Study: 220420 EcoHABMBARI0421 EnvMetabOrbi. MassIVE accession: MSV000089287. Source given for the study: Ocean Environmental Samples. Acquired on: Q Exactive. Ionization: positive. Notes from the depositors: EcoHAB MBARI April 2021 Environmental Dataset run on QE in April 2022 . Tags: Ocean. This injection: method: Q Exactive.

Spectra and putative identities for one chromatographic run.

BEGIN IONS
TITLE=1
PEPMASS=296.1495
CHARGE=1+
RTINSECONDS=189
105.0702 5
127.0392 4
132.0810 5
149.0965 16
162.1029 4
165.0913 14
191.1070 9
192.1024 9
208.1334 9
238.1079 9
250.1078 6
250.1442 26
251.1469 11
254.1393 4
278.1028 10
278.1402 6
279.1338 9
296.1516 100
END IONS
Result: Unassigned.

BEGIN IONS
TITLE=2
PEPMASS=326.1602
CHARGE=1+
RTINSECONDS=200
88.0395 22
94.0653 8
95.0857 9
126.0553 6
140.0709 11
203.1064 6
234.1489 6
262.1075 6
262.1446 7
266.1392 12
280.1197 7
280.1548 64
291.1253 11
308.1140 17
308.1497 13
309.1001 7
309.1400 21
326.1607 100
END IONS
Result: Ion C16H24NO6+, likely [M+H]+ of C16H23NO6; structure open. Confidence 0.94.
Peak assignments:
326.1607 C16H24NO6+ precursor
308.1497 C16H22NO5+ (H2O lost)
280.1548 C15H22NO4+ (CH2O2 lost)
266.1392 C14H20NO4+ (C2H4O2 lost)
262.1446 C15H20NO3+ (CH2O2 + H2O lost)
262.1075 C14H16NO4+ (C2H8O2 lost)
234.1489 C14H20NO2+ (C2H4O4 lost)
203.1064 C13H15O2+
140.0709 C7H10NO2+
126.0553 C6H8NO2+
95.0857 C7H11+
94.0653 C6H8N+
88.0395 C3H6NO2+

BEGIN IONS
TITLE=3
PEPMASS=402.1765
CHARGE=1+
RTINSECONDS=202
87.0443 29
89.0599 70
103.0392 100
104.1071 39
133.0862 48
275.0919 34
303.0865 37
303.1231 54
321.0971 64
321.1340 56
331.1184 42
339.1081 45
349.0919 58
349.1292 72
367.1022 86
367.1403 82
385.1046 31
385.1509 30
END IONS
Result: Composition C18H28NO9+; not identified further. Confidence 0.99.
Peak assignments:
385.1509 C18H25O9+ (NH3 lost)
367.1403 C18H23O8+ (H2O + NH3 lost)
349.1292 C18H21O7+ (2 H2O + NH3 lost)
339.1081 C16H19O8+ (C2H9NO lost)
331.1184 C18H19O6+ (H9NO3 lost)
321.1340 C17H21O6+ (CH7NO3 lost)
321.0971 C16H17O7+ (C2H11NO2 lost)
303.1231 C17H19O5+ (CH9NO4 lost)
303.0865 C16H15O6+ (C2H13NO3 lost)
275.0919 C15H15O5+
133.0862 C6H13O3+
103.0392 C4H7O3+
89.0599 C4H9O2+
87.0443 C4H7O2+

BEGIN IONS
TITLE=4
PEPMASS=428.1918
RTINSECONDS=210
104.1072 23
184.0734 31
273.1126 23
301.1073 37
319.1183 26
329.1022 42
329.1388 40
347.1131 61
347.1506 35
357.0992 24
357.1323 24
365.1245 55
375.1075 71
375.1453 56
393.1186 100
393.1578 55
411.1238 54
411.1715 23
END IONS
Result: Unknown.

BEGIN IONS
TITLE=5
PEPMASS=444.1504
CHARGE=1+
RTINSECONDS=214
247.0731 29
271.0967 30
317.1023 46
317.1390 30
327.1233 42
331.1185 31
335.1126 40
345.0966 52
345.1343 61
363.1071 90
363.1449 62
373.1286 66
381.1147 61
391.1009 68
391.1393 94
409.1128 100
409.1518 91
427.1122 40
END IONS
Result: Ion C19H26NO11+, likely [M+NH4]+ of C19H22O11; structure open. Confidence 0.96.
Peak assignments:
409.1128 C19H21O10+ (H2O + NH3 lost)
363.1071 C18H19O8+ (CH7NO3 lost)
345.0966 C18H17O7+ (CH9NO4 lost)
335.1126 C17H19O7+
331.1185 C18H19O6+
317.1390 C18H21O5+
317.1023 C17H17O6+
271.0967 C16H15O4+

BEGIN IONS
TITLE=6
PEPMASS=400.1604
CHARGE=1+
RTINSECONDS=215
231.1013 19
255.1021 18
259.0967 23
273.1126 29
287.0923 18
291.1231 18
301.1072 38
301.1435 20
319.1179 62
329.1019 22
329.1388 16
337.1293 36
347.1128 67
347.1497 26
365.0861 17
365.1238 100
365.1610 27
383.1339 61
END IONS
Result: Ion C18H26NO9+, likely [M+NH4]+ of C18H22O9; structure open. Confidence 0.98.
Peak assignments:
383.1339 C18H23O9+ (NH3 lost)
365.1238 C18H21O8+ (H2O + NH3 lost)
347.1128 C18H19O7+ (2 H2O + NH3 lost)
337.1293 C17H21O7+ (CH5NO2 lost)
329.1019 C18H17O6+ (H9NO3 lost)
319.1179 C17H19O6+ (CH7NO3 lost)
301.1072 C17H17O5+ (CH9NO4 lost)
291.1231 C16H19O5+
287.0923 C16H15O5+
273.1126 C16H17O4+
259.0967 C15H15O4+
255.1021 C16H15O3+
231.1013 C14H15O3+

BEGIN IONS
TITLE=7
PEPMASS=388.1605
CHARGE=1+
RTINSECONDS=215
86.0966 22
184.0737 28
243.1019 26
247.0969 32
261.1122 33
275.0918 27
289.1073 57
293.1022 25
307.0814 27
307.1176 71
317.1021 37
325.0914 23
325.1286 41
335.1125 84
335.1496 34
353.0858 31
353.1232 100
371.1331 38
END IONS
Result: Composition C17H26NO9+; not identified further. Likely class: Prenol lipids. Confidence 1.00.
Peak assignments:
371.1331 C17H23O9+ (NH3 lost)
353.1232 C17H21O8+ (H2O + NH3 lost)
335.1125 C17H19O7+ (2 H2O + NH3 lost)
325.1286 C16H21O7+ (CH5NO2 lost)
325.0914 C15H17O8+ (C2H9NO lost)
317.1021 C17H17O6+ (H9NO3 lost)
307.1176 C16H19O6+ (CH7NO3 lost)
307.0814 C15H15O7+ (C2H11NO2 lost)
293.1022 C15H17O6+ (C2H9NO3 lost)
289.1073 C16H17O5+ (CH9NO4 lost)
275.0918 C15H15O5+
261.1122 C15H17O4+
247.0969 C14H15O4+
243.1019 C15H15O3+
184.0737 C9H12O4+•

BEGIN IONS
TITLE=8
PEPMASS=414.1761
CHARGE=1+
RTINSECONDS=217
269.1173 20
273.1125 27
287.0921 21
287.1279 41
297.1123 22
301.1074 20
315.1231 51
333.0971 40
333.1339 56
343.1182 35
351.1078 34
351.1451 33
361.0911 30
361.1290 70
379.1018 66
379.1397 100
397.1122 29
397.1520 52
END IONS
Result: Ion C19H28NO9+, likely [M+NH4]+ of C19H24O9; structure open. Confidence 0.99.
Peak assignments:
379.1397 C19H23O8+ (H2O + NH3 lost)
361.1290 C19H21O7+ (2 H2O + NH3 lost)
351.1451 C18H23O7+ (CH5NO2 lost)
351.1078 C17H19O8+ (C2H9NO lost)
343.1182 C19H19O6+ (H9NO3 lost)
333.1339 C18H21O6+ (CH7NO3 lost)
333.0971 C17H17O7+ (C2H11NO2 lost)
315.1231 C18H19O5+ (CH9NO4 lost)
301.1074 C17H17O5+
297.1123 C18H17O4+
287.1279 C17H19O4+
287.0921 C16H15O5+
273.1125 C16H17O4+
269.1173 C17H17O3+

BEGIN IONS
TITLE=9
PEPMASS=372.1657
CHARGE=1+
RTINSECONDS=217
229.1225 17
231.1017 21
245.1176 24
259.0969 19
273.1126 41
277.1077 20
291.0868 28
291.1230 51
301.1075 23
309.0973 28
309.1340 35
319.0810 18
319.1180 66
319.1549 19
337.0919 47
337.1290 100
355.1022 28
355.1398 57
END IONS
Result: Ion C17H26NO8+, likely [M+NH4]+ of C17H22O8; structure open. Confidence 0.97.
Peak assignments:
355.1398 C17H23O8+ (NH3 lost)
337.1290 C17H21O7+ (H2O + NH3 lost)
319.1180 C17H19O6+ (2 H2O + NH3 lost)
309.1340 C16H21O6+ (CH5NO2 lost)
309.0973 C15H17O7+ (C2H9NO lost)
301.1075 C17H17O5+ (H9NO3 lost)
291.1230 C16H19O5+ (CH7NO3 lost)
291.0868 C15H15O6+ (C2H11NO2 lost)
277.1077 C15H17O5+ (C2H9NO3 lost)
273.1126 C16H17O4+ (CH9NO4 lost)
259.0969 C15H15O4+
245.1176 C15H17O3+
231.1017 C14H15O3+
229.1225 C15H17O2+

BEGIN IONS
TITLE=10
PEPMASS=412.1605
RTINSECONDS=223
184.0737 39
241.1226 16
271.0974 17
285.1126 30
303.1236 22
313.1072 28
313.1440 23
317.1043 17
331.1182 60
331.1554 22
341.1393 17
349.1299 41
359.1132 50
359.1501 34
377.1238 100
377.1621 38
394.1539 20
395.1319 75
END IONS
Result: No confident match or formula.

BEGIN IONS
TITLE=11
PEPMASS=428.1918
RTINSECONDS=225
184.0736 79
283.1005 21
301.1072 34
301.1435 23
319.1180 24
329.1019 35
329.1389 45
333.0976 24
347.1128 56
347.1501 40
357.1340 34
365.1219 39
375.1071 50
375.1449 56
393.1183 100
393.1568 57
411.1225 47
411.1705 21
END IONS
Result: Unknown.

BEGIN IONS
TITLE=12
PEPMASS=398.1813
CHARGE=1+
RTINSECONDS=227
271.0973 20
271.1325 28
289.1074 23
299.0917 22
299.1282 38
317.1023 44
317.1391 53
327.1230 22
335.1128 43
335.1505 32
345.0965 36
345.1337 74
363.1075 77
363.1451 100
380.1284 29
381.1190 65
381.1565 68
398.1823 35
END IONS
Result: Ion C19H28NO8+, likely [M+NH4]+ of C19H24O8; structure open. Confidence 0.98.
Peak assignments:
398.1823 C19H28NO8+ precursor
363.1451 C19H23O7+ (H2O + NH3 lost)
345.1337 C19H21O6+ (2 H2O + NH3 lost)
335.1128 C17H19O7+ (C2H9NO lost)
327.1230 C19H19O5+ (H9NO3 lost)
317.1391 C18H21O5+ (CH7NO3 lost)
317.1023 C17H17O6+ (C2H11NO2 lost)
299.1282 C18H19O4+ (CH9NO4 lost)
299.0917 C17H15O5+ (C2H13NO3 lost)
289.1074 C16H17O5+
271.1325 C17H19O3+
271.0973 C16H15O4+

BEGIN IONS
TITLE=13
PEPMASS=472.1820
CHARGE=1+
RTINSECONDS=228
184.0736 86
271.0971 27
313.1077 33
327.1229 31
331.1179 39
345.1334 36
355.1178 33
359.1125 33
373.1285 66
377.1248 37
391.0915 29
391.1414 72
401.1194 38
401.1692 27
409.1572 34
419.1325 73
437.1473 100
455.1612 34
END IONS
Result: No annotation.

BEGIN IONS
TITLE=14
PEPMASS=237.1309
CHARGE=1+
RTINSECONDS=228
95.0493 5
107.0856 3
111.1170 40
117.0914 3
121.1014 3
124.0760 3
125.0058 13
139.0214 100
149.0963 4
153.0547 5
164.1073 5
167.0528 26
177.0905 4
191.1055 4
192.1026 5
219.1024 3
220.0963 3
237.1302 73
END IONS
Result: Composition C14H21OS+; not identified further. Confidence 1.00.
Peak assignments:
237.1302 C14H21OS+ precursor
167.0528 C9H11OS+ (C5H10 lost)
149.0963 C10H13O+ (C4H8S lost)
139.0214 C7H7OS+ (C7H14 lost)
125.0058 C6H5OS+
111.1170 C8H15+
95.0493 C6H7O+

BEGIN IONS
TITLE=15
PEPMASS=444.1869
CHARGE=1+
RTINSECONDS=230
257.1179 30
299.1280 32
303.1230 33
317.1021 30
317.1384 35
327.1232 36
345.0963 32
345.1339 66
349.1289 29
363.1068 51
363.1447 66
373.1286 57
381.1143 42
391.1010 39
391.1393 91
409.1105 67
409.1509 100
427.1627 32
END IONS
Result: Composition C20H30NO10+; not identified further. Confidence 0.99.
Peak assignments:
409.1509 C20H25O9+ (H2O + NH3 lost)
391.1393 C20H23O8+ (2 H2O + NH3 lost)
373.1286 C20H21O7+ (H9NO3 lost)
363.1447 C19H23O7+ (CH7NO3 lost)
363.1068 C18H19O8+ (C2H11NO2 lost)
349.1289 C18H21O7+ (C2H9NO3 lost)
345.1339 C19H21O6+ (CH9NO4 lost)
345.0963 C18H17O7+ (C2H13NO3 lost)
327.1232 C19H19O5+
317.1384 C18H21O5+
317.1021 C17H17O6+
303.1230 C17H19O5+
299.1280 C18H19O4+

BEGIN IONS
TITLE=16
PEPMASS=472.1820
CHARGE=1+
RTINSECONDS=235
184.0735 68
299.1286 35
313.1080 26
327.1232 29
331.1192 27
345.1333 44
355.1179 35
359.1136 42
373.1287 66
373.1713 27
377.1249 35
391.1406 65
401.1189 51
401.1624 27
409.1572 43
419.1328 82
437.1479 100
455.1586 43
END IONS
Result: Unassigned.

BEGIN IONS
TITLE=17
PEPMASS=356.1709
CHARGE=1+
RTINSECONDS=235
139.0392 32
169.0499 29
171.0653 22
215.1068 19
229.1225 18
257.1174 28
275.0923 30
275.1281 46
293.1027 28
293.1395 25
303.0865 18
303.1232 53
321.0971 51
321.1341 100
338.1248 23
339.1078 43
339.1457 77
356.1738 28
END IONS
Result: Ion C17H26NO7+, likely [M+NH4]+ of C17H22O7; structure open. Confidence 0.97.
Peak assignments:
356.1738 C17H26NO7+ precursor
321.1341 C17H21O6+ (H2O + NH3 lost)
303.1232 C17H19O5+ (2 H2O + NH3 lost)
293.1395 C16H21O5+ (CH5NO2 lost)
293.1027 C15H17O6+ (C2H9NO lost)
275.1281 C16H19O4+ (CH7NO3 lost)
275.0923 C15H15O5+ (C2H11NO2 lost)
257.1174 C16H17O3+ (CH9NO4 lost)
229.1225 C15H17O2+
215.1068 C14H15O2+
171.0653 C8H11O4+
169.0499 C8H9O4+
139.0392 C7H7O3+

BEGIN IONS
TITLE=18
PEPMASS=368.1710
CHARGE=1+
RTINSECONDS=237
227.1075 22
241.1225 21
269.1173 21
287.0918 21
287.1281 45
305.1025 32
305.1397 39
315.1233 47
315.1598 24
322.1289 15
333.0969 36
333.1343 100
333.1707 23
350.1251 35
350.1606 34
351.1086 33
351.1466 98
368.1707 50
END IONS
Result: Composition C18H26NO7+; not identified further. Confidence 1.00.
Peak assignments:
368.1707 C18H26NO7+ precursor
350.1606 C18H24NO6+ (H2O lost)
333.1343 C18H21O6+ (H2O + NH3 lost)
322.1289 C16H20NO6+ (C2H6O lost)
315.1233 C18H19O5+ (2 H2O + NH3 lost)
305.1397 C17H21O5+ (CH5NO2 lost)
305.1025 C16H17O6+ (C2H9NO lost)
287.1281 C17H19O4+ (CH7NO3 lost)
287.0918 C16H15O5+ (C2H11NO2 lost)
269.1173 C17H17O3+ (CH9NO4 lost)
241.1225 C16H17O2+
227.1075 C15H15O2+

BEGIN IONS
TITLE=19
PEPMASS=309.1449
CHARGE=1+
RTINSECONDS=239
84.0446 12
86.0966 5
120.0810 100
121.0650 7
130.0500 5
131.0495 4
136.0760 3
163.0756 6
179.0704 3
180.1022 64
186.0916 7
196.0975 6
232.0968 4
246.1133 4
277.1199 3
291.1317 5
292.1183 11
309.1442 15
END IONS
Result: Ion C15H21N2O5+, likely [M+H]+ of C15H20N2O5; structure open. Likely class: Carboxylic acids and derivatives. Confidence 0.98.
Peak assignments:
309.1442 C15H21N2O5+ precursor
292.1183 C15H18NO5+ (NH3 lost)
246.1133 C14H16NO3+ (CH5NO2 lost)
196.0975 C10H14NO3+
186.0916 C12H12NO+
180.1022 C10H14NO2+
163.0756 C10H11O2+
130.0500 C5H8NO3+
121.0650 C8H9O+
120.0810 C8H10N+
86.0966 C5H12N+
84.0446 C4H6NO+
Structure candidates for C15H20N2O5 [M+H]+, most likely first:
COC(=O)C(Cc1ccccc1)NC(=O)CCC(N)C(=O)O (in silico): 23%
not listed: 77%

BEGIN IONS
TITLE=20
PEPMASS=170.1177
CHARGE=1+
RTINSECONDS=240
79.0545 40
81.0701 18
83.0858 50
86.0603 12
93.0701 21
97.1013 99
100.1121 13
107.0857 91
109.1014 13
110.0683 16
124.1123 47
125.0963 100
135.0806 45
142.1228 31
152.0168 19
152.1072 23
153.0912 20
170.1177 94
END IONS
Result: Composition C9H16NO2+; not identified further. Confidence 1.00.
Peak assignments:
170.1177 C9H16NO2+ precursor
153.0912 C9H13O2+ (NH3 lost)
152.1072 C9H14NO+ (H2O lost)
142.1228 C8H16NO+ (CO lost)
135.0806 C9H11O+ (H2O + NH3 lost)
125.0963 C8H13O+ (CH3NO lost)
124.1123 C8H14N+ (CH2O2 lost)
109.1014 C8H13+ (CH3NO2 lost)
107.0857 C8H11+ (CH5NO2 lost)
100.1121 C6H14N+ (C3H2O2 lost)
97.1013 C7H13+ (C2H3NO2 lost)
93.0701 C7H9+ (C2H7NO2 lost)
86.0603 C4H8NO+ (C5H8O lost)
83.0858 C6H11+ (C3H5NO2 lost)
81.0701 C6H9+ (C3H7NO2 lost)
79.0545 C6H7+ (C3H9NO2 lost)
Structure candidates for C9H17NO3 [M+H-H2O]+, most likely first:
9-amino-9-oxononanoic acid, NC(=O)CCCCCCCC(=O)O: 10%
not listed: 90%

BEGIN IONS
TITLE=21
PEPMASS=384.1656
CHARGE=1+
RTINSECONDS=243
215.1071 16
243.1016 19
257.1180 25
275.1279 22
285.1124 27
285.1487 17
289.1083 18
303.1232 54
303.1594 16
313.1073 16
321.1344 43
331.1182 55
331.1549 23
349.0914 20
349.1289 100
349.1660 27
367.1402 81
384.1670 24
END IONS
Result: Composition C18H26NO8+; not identified further. Confidence 1.00.
Peak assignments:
384.1670 C18H26NO8+ precursor
367.1402 C18H23O8+ (NH3 lost)
349.1289 C18H21O7+ (H2O + NH3 lost)
331.1182 C18H19O6+ (2 H2O + NH3 lost)
321.1344 C17H21O6+ (CH5NO2 lost)
313.1073 C18H17O5+ (H9NO3 lost)
303.1232 C17H19O5+ (CH7NO3 lost)
289.1083 C16H17O5+ (C2H9NO3 lost)
285.1124 C17H17O4+ (CH9NO4 lost)
275.1279 C16H19O4+
257.1180 C16H17O3+
243.1016 C15H15O3+
215.1071 C14H15O2+

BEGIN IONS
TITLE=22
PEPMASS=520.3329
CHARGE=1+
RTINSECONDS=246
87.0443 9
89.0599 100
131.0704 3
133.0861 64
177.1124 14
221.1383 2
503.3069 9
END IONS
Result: C22H46O12, seen as [M+NH4]+. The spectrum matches undecaethylene glycol, OCCOCCOCCOCCOCCOCCOCCOCCOCCOCCOCCO (MSI level 2). Isomers are not excluded. (Organic oxygen compounds > Organooxygen compounds).
Peak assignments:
503.3069 C22H47O12+ (NH3 lost)
221.1383 C10H21O5+
177.1124 C8H17O4+
133.0861 C6H13O3+
131.0704 C6H11O3+
89.0599 C4H9O2+
87.0443 C4H7O2+

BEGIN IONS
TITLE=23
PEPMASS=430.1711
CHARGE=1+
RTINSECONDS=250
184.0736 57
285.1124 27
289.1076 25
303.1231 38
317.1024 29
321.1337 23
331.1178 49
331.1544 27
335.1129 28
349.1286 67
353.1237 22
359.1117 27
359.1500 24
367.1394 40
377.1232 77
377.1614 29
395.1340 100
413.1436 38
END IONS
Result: Formula C19H24O10 ([M+NH4]+), rings plus double bonds: 8. No structure assigned.
Peak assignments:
413.1436 C19H25O10+ (NH3 lost)
395.1340 C19H23O9+ (H2O + NH3 lost)
377.1232 C19H21O8+ (2 H2O + NH3 lost)
367.1394 C18H23O8+ (CH5NO2 lost)
353.1237 C17H21O8+ (C2H7NO2 lost)
349.1286 C18H21O7+ (CH7NO3 lost)
335.1129 C17H19O7+ (C2H9NO3 lost)
331.1178 C18H19O6+ (CH9NO4 lost)
321.1337 C17H21O6+
317.1024 C17H17O6+
303.1231 C17H19O5+
289.1076 C16H17O5+
285.1124 C17H17O4+
184.0736 C9H12O4+•

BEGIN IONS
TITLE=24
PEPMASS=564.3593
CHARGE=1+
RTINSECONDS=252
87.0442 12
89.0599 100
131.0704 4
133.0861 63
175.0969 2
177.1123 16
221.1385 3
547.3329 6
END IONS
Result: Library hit: dodecaethylene glycol; C24H50O13; [M+NH4]+; C(COCCO)OCCOCCOCCOCCOCCOCCOCCOCCOCCOCCO. Class: Organooxygen compounds.
Peak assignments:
547.3329 C24H51O13+ (NH3 lost)
221.1385 C10H21O5+
177.1123 C8H17O4+
175.0969 C8H15O4+
133.0861 C6H13O3+
131.0704 C6H11O3+
89.0599 C4H9O2+
87.0442 C4H7O2+

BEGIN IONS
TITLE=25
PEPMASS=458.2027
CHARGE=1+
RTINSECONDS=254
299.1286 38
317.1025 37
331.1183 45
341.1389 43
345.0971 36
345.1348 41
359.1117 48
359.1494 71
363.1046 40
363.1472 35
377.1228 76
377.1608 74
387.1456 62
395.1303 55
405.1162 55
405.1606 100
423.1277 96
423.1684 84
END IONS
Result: No confident match or formula.

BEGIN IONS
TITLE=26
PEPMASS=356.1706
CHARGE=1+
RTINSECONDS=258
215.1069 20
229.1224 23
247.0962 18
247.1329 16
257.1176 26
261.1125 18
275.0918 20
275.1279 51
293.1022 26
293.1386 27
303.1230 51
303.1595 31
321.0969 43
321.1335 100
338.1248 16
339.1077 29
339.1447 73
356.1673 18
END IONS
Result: Ion C17H26NO7+, likely [M+NH4]+ of C17H22O7; structure open. Confidence 0.98.
Peak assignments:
356.1673 C17H26NO7+ precursor
339.1447 C17H23O7+ (NH3 lost)
321.1335 C17H21O6+ (H2O + NH3 lost)
303.1230 C17H19O5+ (2 H2O + NH3 lost)
293.1386 C16H21O5+ (CH5NO2 lost)
293.1022 C15H17O6+ (C2H9NO lost)
275.1279 C16H19O4+ (CH7NO3 lost)
275.0918 C15H15O5+ (C2H11NO2 lost)
261.1125 C15H17O4+ (C2H9NO3 lost)
257.1176 C16H17O3+ (CH9NO4 lost)
247.1329 C15H19O3+
247.0962 C14H15O4+
229.1224 C15H17O2+
215.1069 C14H15O2+

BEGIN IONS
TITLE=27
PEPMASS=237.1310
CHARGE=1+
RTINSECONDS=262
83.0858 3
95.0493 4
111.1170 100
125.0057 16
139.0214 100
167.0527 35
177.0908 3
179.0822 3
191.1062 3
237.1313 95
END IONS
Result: Composition C14H21OS+; not identified further. Confidence 1.00.
Peak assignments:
237.1313 C14H21OS+ precursor
167.0527 C9H11OS+ (C5H10 lost)
139.0214 C7H7OS+ (C7H14 lost)
125.0057 C6H5OS+
111.1170 C8H15+
95.0493 C6H7O+

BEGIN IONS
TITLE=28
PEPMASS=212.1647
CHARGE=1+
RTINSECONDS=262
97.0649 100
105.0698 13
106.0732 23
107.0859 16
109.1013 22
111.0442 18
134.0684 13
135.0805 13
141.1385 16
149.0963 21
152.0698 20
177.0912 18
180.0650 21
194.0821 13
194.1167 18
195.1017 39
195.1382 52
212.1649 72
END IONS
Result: Composition C12H22NO2+; not identified further. Confidence 0.99.
Peak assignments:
212.1649 C12H22NO2+ precursor
195.1382 C12H19O2+ (NH3 lost)
149.0963 C10H13O+ (C2H9NO lost)
135.0805 C9H11O+ (C3H11NO lost)
111.0442 C6H7O2+
109.1013 C8H13+
107.0859 C8H11+
105.0698 C8H9+
97.0649 C6H9O+
Structure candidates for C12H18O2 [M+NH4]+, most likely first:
C=C(C)C1CC=C(C)C(OC(C)=O)C1: 10%
CC1CCC2(C)CCC(=O)CC2C1=O: 4%
not listed: 86%

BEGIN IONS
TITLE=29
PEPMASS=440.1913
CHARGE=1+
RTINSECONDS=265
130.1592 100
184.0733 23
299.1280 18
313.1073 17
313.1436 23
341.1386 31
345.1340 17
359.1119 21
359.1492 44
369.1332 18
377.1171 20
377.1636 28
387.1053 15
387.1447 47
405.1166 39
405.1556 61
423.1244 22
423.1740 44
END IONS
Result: Composition C21H30NO9+; not identified further. Confidence 0.99.
Peak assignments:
405.1556 C21H25O8+ (H2O + NH3 lost)
387.1447 C21H23O7+ (2 H2O + NH3 lost)
369.1332 C21H21O6+ (H9NO3 lost)
359.1492 C20H23O6+ (CH7NO3 lost)
359.1119 C19H19O7+ (C2H11NO2 lost)
345.1340 C19H21O6+ (C2H9NO3 lost)
341.1386 C20H21O5+ (CH9NO4 lost)
313.1436 C19H21O4+
313.1073 C18H17O5+
299.1280 C18H19O4+
184.0733 C9H12O4+•
